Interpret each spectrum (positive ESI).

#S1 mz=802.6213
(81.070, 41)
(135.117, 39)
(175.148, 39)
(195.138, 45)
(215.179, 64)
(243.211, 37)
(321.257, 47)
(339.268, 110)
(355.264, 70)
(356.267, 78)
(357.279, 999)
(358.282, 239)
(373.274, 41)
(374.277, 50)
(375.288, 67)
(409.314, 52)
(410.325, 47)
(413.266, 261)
The ion is C48H84NO8+. This ion alone may not settle the call. Eluted at 5.0 min.
Peak formulas, by exact mass: 413.266 = C26H37O4+; 410.325 = C24H44NO4+; 409.314 = C21H45O7+; 375.288 = C24H39O3+; 373.274 = C24H37O3+; 357.279 = C24H37O2+; 355.264 = C24H35O2+; 339.268 = C24H35O+; 321.257 = C24H33+; 215.179 = C16H23+; 195.138 = C12H19O2+; 81.070 = C6H9+

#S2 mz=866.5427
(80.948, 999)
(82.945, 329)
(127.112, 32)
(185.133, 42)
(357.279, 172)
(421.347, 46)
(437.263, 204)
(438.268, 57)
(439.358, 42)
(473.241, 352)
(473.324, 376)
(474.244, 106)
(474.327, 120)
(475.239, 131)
Unknown. Eluted at 5.0 min.

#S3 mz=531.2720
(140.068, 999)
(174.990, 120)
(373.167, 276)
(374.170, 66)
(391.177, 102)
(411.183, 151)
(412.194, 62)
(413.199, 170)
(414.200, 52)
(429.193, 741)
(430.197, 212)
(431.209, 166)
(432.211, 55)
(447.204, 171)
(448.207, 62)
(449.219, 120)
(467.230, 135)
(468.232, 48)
No annotation. Eluted at 5.0 min.

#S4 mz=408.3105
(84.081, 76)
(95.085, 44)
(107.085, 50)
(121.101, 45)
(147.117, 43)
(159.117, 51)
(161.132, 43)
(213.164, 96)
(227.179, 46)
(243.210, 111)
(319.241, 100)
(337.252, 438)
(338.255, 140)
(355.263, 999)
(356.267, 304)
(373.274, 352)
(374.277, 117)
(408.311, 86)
The ion is C24H42NO4+. Class: Steroids and steroid derivatives. Eluted at 5.0 min.
Peak formulas, by exact mass: 408.311 = C24H42NO4+ precursor; 373.274 = C24H37O3+ (loss of H2O + NH3); 355.263 = C24H35O2+ (loss of 2 H2O + NH3); 337.252 = C24H33O+ (loss of H9NO3); 319.241 = C24H31+ (loss of H11NO4); 243.210 = C18H27+ (loss of C6H15NO4); 213.164 = C16H21+ (loss of C8H21NO4); 161.132 = C12H17+; 159.117 = C12H15+; 147.117 = C11H15+; 121.101 = C9H13+; 107.085 = C8H11+; 95.085 = C7H11+

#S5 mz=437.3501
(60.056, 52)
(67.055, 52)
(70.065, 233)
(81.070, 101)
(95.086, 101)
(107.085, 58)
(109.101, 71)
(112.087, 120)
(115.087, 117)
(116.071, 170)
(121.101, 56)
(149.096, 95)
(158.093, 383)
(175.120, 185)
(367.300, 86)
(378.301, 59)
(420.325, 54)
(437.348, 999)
C24H45N4O3+; most likely C24H44N4O3 as [M+H]+. No structure assigned. Eluted at 5.0 min.
Peak formulas, by exact mass: 437.348 = C24H45N4O3+ precursor; 420.325 = C24H42N3O3+ (loss of NH3); 378.301 = C23H40NO3+ (loss of CH5N3); 175.120 = C6H15N4O2+; 158.093 = C6H12N3O2+; 149.096 = C10H13O+; 121.101 = C9H13+; 116.071 = C5H10NO2+; 115.087 = C5H11N2O+; 112.087 = C5H10N3+; 109.101 = C8H13+; 107.085 = C8H11+; 95.086 = C7H11+; 81.070 = C6H9+; 70.065 = C4H8N+; 67.055 = C5H7+

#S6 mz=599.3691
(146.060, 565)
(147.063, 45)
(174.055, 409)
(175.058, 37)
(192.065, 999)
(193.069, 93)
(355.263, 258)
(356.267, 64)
C34H51N2O7+; most likely C34H47NO7 as [M+NH4]+. No structure assigned. Eluted at 5.0 min.
Structure candidates for C34H47NO7 [M+NH4]+, most likely first: CC(CCC(=O)O)C1CCC2C3C(O)CC4CC(OC(=O)CC5C(=O)Nc6ccccc65)CCC4(C)C3CC(O)C12C (in silico) 0.15; none of these 0.85
Peak formulas, by exact mass: 355.263 = C24H35O2+; 192.065 = C10H10NO3+; 174.055 = C10H8NO2+; 146.060 = C9H8NO+

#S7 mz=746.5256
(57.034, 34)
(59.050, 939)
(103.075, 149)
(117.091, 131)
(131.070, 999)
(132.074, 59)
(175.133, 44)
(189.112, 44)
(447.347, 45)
C36H76NO14+; most likely C36H72O14 as [M+NH4]+. No structure assigned. Class: Organooxygen compounds. Eluted at 5.0 min.
Structure candidates for C36H72O14 [M+NH4]+, most likely first: CC(O)COC(C)COC(C)COC(C)COC(C)COC(C)COC(C)COC(C)COC(C)COC(C)COC(C)COCCC(=O)O 0.16; none of these 0.84
Peak formulas, by exact mass: 189.112 = C9H17O4+; 175.133 = C9H19O3+; 131.070 = C6H11O3+; 117.091 = C6H13O2+; 103.075 = C5H11O2+; 59.050 = C3H7O+

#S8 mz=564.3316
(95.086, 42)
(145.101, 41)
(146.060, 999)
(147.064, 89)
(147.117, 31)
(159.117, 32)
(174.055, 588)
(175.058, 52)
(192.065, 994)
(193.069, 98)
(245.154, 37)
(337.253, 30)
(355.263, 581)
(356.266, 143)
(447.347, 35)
C34H46NO6+; most likely C34H45NO6 as [M+H]+. No structure assigned. Eluted at 5.0 min.
Structure candidates for C34H45NO6 [M+H]+, most likely first: CC(CCC(=O)O)C1CCC2C3C(=O)CC4CC(OC(=O)CC5C(=O)Nc6ccccc65)CCC4(C)C3CCC12C (in silico) 0.14; CC(CCC(=O)O)C1CCC2C3CCC4CC(OC(=O)CC5C(=O)Nc6ccccc65)CCC4(C)C3CC(=O)C12C (in silico) 0.05; none of these 0.81
Peak formulas, by exact mass: 355.263 = C24H35O2+; 192.065 = C10H10NO3+; 174.055 = C10H8NO2+; 146.060 = C9H8NO+; 145.101 = C11H13+; 95.086 = C7H11+

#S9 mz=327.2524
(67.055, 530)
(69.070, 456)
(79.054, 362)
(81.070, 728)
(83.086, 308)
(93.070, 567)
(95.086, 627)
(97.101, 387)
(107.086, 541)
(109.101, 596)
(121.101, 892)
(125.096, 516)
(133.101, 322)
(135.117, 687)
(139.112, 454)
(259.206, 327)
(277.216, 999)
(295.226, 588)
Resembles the [M+H-H2O]+ spectrum of FA 18:1;O methyl ester (m/z 295.2632); the precursor differs by +O2. Ion formula C19H35O4+. Most simply two more oxygens, position undetermined. The scaffold is a hypothesis. Eluted at 5.0 min.
Peak formulas, by exact mass: 295.226 = C18H31O3+ (loss of CH4O); 277.216 = C18H29O2+ (loss of CH6O2); 139.112 = C9H15O+ (loss of C10H20O3); 135.117 = C10H15+ (loss of C9H20O4); 133.101 = C10H13+ (loss of C9H22O4); 125.096 = C8H13O+; 121.101 = C9H13+; 109.101 = C8H13+; 107.086 = C8H11+; 97.101 = C7H13+; 95.086 = C7H11+; 93.070 = C7H9+; 83.086 = C6H11+; 81.070 = C6H9+; 79.054 = C6H7+; 69.070 = C5H9+; 67.055 = C5H7+

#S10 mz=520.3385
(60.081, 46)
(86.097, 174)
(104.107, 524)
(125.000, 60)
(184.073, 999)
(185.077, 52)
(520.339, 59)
Lipid: LPC 18:2 (C26H50NO7P, [M+H]+). Eluted at 5.0 min.
Peak formulas, by exact mass: 520.339 = C26H51NO7P+ precursor; 184.073 = C5H15NO4P+; 125.000 = C2H6O4P+; 104.107 = C5H14NO+; 86.097 = C5H12N+; 60.081 = C3H10N+

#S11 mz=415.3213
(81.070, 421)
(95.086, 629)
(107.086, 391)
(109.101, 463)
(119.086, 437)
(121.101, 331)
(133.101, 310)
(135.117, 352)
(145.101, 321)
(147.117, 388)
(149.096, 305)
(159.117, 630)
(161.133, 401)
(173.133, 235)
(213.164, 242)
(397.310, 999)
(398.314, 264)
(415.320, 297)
The ion is C27H43O3+. Eluted at 5.0 min.
Peak formulas, by exact mass: 415.320 = C27H43O3+ precursor; 397.310 = C27H41O2+ (loss of H2O); 213.164 = C16H21+; 173.133 = C13H17+; 161.133 = C12H17+; 159.117 = C12H15+; 149.096 = C10H13O+; 147.117 = C11H15+; 145.101 = C11H13+; 135.117 = C10H15+; 133.101 = C10H13+; 121.101 = C9H13+; 119.086 = C9H11+; 109.101 = C8H13+; 107.086 = C8H11+; 95.086 = C7H11+; 81.070 = C6H9+

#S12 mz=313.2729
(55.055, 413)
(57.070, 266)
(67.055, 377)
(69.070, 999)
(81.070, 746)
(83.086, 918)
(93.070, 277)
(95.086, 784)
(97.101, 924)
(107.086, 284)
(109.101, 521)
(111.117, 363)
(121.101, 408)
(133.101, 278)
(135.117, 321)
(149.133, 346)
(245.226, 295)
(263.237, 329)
The ion is C19H37O3+. Eluted at 5.1 min.
Peak formulas, by exact mass: 263.237 = C18H31O+ (loss of CH6O2); 245.226 = C18H29+ (loss of CH8O3); 149.133 = C11H17+ (loss of C8H20O3); 135.117 = C10H15+ (loss of C9H22O3); 133.101 = C10H13+ (loss of C9H24O3); 121.101 = C9H13+ (loss of C10H24O3); 111.117 = C8H15+; 109.101 = C8H13+; 107.086 = C8H11+; 97.101 = C7H13+; 95.086 = C7H11+; 93.070 = C7H9+; 83.086 = C6H11+; 81.070 = C6H9+; 69.070 = C5H9+; 67.055 = C5H7+; 57.070 = C4H9+; 55.055 = C4H7+

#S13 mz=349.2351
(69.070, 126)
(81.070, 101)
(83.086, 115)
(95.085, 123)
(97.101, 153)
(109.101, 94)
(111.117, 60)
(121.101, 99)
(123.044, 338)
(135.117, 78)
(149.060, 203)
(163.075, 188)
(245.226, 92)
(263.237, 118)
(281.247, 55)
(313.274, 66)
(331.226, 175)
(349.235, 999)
The ion is C21H33O4+. Eluted at 5.1 min.
Peak formulas, by exact mass: 349.235 = C21H33O4+ precursor; 331.226 = C21H31O3+ (loss of H2O); 263.237 = C18H31O+ (loss of C3H2O3); 245.226 = C18H29+ (loss of C3H4O4); 163.075 = C10H11O2+ (loss of C11H22O2); 149.060 = C9H9O2+; 135.117 = C10H15+; 123.044 = C7H7O2+; 121.101 = C9H13+; 111.117 = C8H15+; 109.101 = C8H13+; 97.101 = C7H13+; 95.085 = C7H11+; 83.086 = C6H11+; 81.070 = C6H9+; 69.070 = C5H9+

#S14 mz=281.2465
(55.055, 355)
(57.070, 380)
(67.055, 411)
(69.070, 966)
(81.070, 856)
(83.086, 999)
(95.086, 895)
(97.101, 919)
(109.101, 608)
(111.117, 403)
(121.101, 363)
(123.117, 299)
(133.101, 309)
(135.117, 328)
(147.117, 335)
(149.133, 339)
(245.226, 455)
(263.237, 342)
The ion is C18H33O2+. Eluted at 5.1 min.
Peak formulas, by exact mass: 263.237 = C18H31O+ (loss of H2O); 245.226 = C18H29+ (loss of 2 H2O); 149.133 = C11H17+ (loss of C7H16O2); 147.117 = C11H15+ (loss of C7H18O2); 135.117 = C10H15+ (loss of C8H18O2); 133.101 = C10H13+ (loss of C8H20O2); 123.117 = C9H15+ (loss of C9H18O2); 121.101 = C9H13+ (loss of C9H20O2); 111.117 = C8H15+ (loss of C10H18O2); 109.101 = C8H13+ (loss of C10H20O2); 97.101 = C7H13+ (loss of C11H20O2); 95.086 = C7H11+ (loss of C11H22O2); 83.086 = C6H11+ (loss of C12H22O2); 81.070 = C6H9+; 69.070 = C5H9+; 67.055 = C5H7+; 57.070 = C4H9+; 55.055 = C4H7+

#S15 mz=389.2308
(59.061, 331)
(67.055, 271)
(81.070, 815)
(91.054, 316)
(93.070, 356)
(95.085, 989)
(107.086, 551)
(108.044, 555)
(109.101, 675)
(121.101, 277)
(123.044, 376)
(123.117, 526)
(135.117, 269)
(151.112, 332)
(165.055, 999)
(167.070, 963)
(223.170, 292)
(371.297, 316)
The ion is C23H33O5+. Eluted at 5.1 min.
Peak formulas, by exact mass: 223.170 = C14H23O2+ (loss of C9H10O3); 167.070 = C9H11O3+; 165.055 = C9H9O3+; 151.112 = C10H15O+; 135.117 = C10H15+; 123.117 = C9H15+; 123.044 = C7H7O2+; 121.101 = C9H13+; 109.101 = C8H13+; 107.086 = C8H11+; 95.085 = C7H11+; 93.070 = C7H9+; 91.054 = C7H7+; 81.070 = C6H9+; 67.055 = C5H7+

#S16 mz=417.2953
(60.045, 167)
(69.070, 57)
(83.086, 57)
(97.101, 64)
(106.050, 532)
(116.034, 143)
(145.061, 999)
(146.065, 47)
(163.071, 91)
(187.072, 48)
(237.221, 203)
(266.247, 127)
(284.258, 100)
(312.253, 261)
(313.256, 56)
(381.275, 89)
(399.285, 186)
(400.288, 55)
C21H41N2O6+; most likely C21H40N2O6 as [M+H]+. No structure assigned. Eluted at 5.1 min.
Structure candidates for C21H40N2O6 [M+H]+, most likely first: CCCCCCCCCCCCCC(O)CC(=O)NCC(=O)NC(CO)C(=O)O (in silico) 0.15; CC(C)CCCCCCCCCCC(O)CC(=O)NCC(=O)NC(CO)C(=O)O (in silico) 0.06; none of these 0.79
Peak formulas, by exact mass: 399.285 = C21H39N2O5+ (loss of H2O); 381.275 = C21H37N2O4+ (loss of 2 H2O); 312.253 = C18H34NO3+ (loss of C3H7NO3); 284.258 = C17H34NO2+ (loss of C4H7NO4); 266.247 = C17H32NO+ (loss of C4H9NO5); 237.221 = C16H29O+ (loss of C5H12N2O5); 187.072 = C7H11N2O4+; 163.071 = C5H11N2O4+; 145.061 = C5H9N2O3+; 116.034 = C4H6NO3+; 106.050 = C3H8NO3+; 97.101 = C7H13+; 83.086 = C6H11+; 69.070 = C5H9+; 60.045 = C2H6NO+

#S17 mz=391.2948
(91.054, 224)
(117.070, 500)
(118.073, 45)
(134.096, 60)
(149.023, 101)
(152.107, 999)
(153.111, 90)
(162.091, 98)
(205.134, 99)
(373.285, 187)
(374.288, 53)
C23H39N2O3+; most likely C23H38N2O3 as [M+H]+. No structure assigned. Eluted at 5.1 min.
Structure candidates for C23H38N2O3 [M+H]+, most likely first: CCCCCCCCCCC(=O)NC(C)C(=O)NC(CO)Cc1ccccc1 (in silico) 0.16; none of these 0.84
Peak formulas, by exact mass: 373.285 = C23H37N2O2+ (loss of H2O); 205.134 = C12H17N2O+ (loss of C11H22O2); 162.091 = C10H12NO+; 152.107 = C9H14NO+; 149.023 = C8H5O3+; 134.096 = C9H12N+; 117.070 = C9H9+; 91.054 = C7H7+

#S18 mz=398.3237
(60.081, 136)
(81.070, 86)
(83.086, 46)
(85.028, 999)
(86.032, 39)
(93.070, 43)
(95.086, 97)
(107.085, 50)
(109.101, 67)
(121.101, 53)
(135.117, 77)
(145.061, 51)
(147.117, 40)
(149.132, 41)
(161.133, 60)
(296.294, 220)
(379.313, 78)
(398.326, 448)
The ion is C23H44NO4+. Eluted at 5.1 min.
Peak formulas, by exact mass: 398.326 = C23H44NO4+ precursor; 296.294 = C19H38NO+ (loss of C4H6O3); 161.133 = C12H17+; 149.132 = C11H17+; 135.117 = C10H15+; 121.101 = C9H13+; 109.101 = C8H13+; 107.085 = C8H11+; 95.086 = C7H11+; 93.070 = C7H9+; 85.028 = C4H5O2+; 83.086 = C6H11+; 81.070 = C6H9+; 60.081 = C3H10N+

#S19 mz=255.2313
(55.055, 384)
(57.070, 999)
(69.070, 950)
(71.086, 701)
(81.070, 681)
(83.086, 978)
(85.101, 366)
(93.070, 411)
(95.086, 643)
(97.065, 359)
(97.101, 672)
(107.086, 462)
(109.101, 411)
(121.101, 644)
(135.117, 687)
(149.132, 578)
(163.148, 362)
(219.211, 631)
The ion is C16H31O2+. Class: Fatty Acyls. Eluted at 5.1 min.
Peak formulas, by exact mass: 219.211 = C16H27+ (loss of 2 H2O); 135.117 = C10H15+ (loss of C6H16O2); 121.101 = C9H13+ (loss of C7H18O2); 109.101 = C8H13+ (loss of C8H18O2); 107.086 = C8H11+ (loss of C8H20O2); 97.101 = C7H13+ (loss of C9H18O2); 97.065 = C6H9O+ (loss of C10H22O); 95.086 = C7H11+ (loss of C9H20O2); 93.070 = C7H9+ (loss of C9H22O2); 85.101 = C6H13+ (loss of C10H18O2); 83.086 = C6H11+ (loss of C10H20O2); 81.070 = C6H9+ (loss of C10H22O2); 71.086 = C5H11+ (loss of C11H20O2); 69.070 = C5H9+ (loss of C11H22O2); 57.070 = C4H9+ (loss of C12H22O2); 55.055 = C4H7+

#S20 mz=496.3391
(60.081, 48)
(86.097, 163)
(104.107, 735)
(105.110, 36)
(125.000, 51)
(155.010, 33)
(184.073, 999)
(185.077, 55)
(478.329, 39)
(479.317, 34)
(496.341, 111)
Level 3: LPC 16:0 | C24H50NO7P | [M+H]+. Eluted at 5.1 min.
Peak formulas, by exact mass: 496.341 = C24H51NO7P+ precursor; 184.073 = C5H15NO4P+; 125.000 = C2H6O4P+; 104.107 = C5H14NO+; 86.097 = C5H12N+; 60.081 = C3H10N+

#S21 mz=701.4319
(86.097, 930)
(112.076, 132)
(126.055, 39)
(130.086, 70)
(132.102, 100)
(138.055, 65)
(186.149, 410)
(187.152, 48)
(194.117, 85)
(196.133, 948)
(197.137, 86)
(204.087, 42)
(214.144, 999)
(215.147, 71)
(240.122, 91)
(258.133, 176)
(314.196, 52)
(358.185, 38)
C34H61N4O11+; most likely C34H57N3O11 as [M+NH4]+. No structure assigned. Class: Peptidomimetics. Eluted at 5.1 min.
Structure candidates for C34H57N3O11 [M+NH4]+, most likely first: CCC(C(=O)O)C1C(=O)OC(C(C)C)C(=O)N(C)C(C(C)C)C(=O)OC(C(C)C)C(=O)N(C)C(C(C)C)C(=O)OC(C(C)C)C(=O)N1C (in silico) 0.06; CC(C)C1OC(=O)C(C(C)C)N(C)C(=O)C(C(C)C)OC(=O)C(C(C)CC(=O)O)N(C)C(=O)C(C(C)C)OC(=O)C(C(C)C)N(C)C1=O (in silico) 0.04; CCC(C(=O)O)C1OC(=O)C(C(C)C)N(C)C(=O)C(C(C)C)OC(=O)C(C(C)C)N(C)C(=O)C(C(C)C)OC(=O)C(C(C)C)N(C)C1=O (in silico) 0.03; none of these 0.87
Peak formulas, by exact mass: 314.196 = C16H28NO5+; 258.133 = C12H20NO5+; 240.122 = C12H18NO4+; 214.144 = C11H20NO3+; 204.087 = C8H14NO5+; 196.133 = C11H18NO2+; 194.117 = C11H16NO2+; 186.149 = C10H20NO2+; 138.055 = C7H8NO2+; 132.102 = C6H14NO2+; 130.086 = C6H12NO2+; 112.076 = C6H10NO+; 86.097 = C5H12N+

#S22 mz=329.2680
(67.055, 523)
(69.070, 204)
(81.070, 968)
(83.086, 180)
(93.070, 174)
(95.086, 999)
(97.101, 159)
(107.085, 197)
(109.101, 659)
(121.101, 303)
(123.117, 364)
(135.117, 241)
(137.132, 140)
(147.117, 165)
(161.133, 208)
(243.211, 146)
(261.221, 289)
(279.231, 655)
C19H37O4+; most likely C19H36O4 as [M+H]+. No structure assigned. Eluted at 5.1 min.
Peak formulas, by exact mass: 279.231 = C18H31O2+ (loss of CH6O2); 261.221 = C18H29O+ (loss of CH8O3); 243.211 = C18H27+ (loss of CH10O4); 161.133 = C12H17+ (loss of C7H20O4); 147.117 = C11H15+ (loss of C8H22O4); 137.132 = C10H17+ (loss of C9H20O4); 135.117 = C10H15+ (loss of C9H22O4); 123.117 = C9H15+; 121.101 = C9H13+; 109.101 = C8H13+; 107.085 = C8H11+; 97.101 = C7H13+; 95.086 = C7H11+; 93.070 = C7H9+; 83.086 = C6H11+; 81.070 = C6H9+; 69.070 = C5H9+; 67.055 = C5H7+

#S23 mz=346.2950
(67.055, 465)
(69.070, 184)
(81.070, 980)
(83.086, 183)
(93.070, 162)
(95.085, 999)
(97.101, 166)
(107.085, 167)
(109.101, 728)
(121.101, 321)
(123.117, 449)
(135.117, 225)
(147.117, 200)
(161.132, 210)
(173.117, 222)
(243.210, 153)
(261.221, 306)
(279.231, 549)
C19H40NO4+; most likely C19H36O4 as [M+NH4]+. No structure assigned. Eluted at 5.2 min.
Peak formulas, by exact mass: 279.231 = C18H31O2+ (loss of CH9NO2); 261.221 = C18H29O+ (loss of CH11NO3); 243.210 = C18H27+ (loss of CH13NO4); 173.117 = C9H17O3+ (loss of C10H23NO); 161.132 = C12H17+ (loss of C7H23NO4); 147.117 = C11H15+ (loss of C8H25NO4); 135.117 = C10H15+; 123.117 = C9H15+; 121.101 = C9H13+; 109.101 = C8H13+; 107.085 = C8H11+; 97.101 = C7H13+; 95.085 = C7H11+; 93.070 = C7H9+; 83.086 = C6H11+; 81.070 = C6H9+; 69.070 = C5H9+; 67.055 = C5H7+

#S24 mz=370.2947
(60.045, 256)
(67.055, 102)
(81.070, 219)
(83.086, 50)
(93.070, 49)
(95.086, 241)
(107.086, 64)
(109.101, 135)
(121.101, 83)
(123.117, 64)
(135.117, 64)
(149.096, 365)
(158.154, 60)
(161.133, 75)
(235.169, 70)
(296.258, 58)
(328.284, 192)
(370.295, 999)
The ion is C21H40NO4+. Eluted at 5.2 min.
Peak formulas, by exact mass: 370.295 = C21H40NO4+ precursor; 328.284 = C19H38NO3+ (loss of C2H2O); 296.258 = C18H34NO2+ (loss of C3H6O2); 161.133 = C12H17+; 158.154 = C9H20NO+; 149.096 = C10H13O+; 135.117 = C10H15+; 123.117 = C9H15+; 121.101 = C9H13+; 109.101 = C8H13+; 107.086 = C8H11+; 95.086 = C7H11+; 93.070 = C7H9+; 83.086 = C6H11+; 81.070 = C6H9+; 67.055 = C5H7+; 60.045 = C2H6NO+

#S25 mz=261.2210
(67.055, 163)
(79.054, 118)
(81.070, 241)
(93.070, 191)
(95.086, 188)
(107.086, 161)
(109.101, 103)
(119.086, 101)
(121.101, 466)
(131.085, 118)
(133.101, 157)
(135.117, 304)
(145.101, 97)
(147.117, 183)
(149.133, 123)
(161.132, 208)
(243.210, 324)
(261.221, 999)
The ion is C18H29O+. Possibly an in-source product of S22. Eluted at 5.2 min.
Peak formulas, by exact mass: 261.221 = C18H29O+ precursor; 243.210 = C18H27+ (loss of H2O); 161.132 = C12H17+ (loss of C6H12O); 149.133 = C11H17+ (loss of C7H12O); 147.117 = C11H15+ (loss of C7H14O); 145.101 = C11H13+ (loss of C7H16O); 135.117 = C10H15+ (loss of C8H14O); 133.101 = C10H13+ (loss of C8H16O); 131.085 = C10H11+ (loss of C8H18O); 121.101 = C9H13+ (loss of C9H16O); 119.086 = C9H11+ (loss of C9H18O); 109.101 = C8H13+ (loss of C10H16O); 107.086 = C8H11+ (loss of C10H18O); 95.086 = C7H11+ (loss of C11H18O); 93.070 = C7H9+ (loss of C11H20O); 81.070 = C6H9+ (loss of C12H20O); 79.054 = C6H7+ (loss of C12H22O); 67.055 = C5H7+ (loss of C13H22O)

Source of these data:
Organism: Mus musculus
Instrument: Q Exactive
Preparation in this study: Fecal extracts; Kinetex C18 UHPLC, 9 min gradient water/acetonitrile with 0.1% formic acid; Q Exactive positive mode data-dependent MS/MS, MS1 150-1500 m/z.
Material: feces
Strain: C57BL/6N
Method: C18 UHPLC, Q Exactive, positive mode
Data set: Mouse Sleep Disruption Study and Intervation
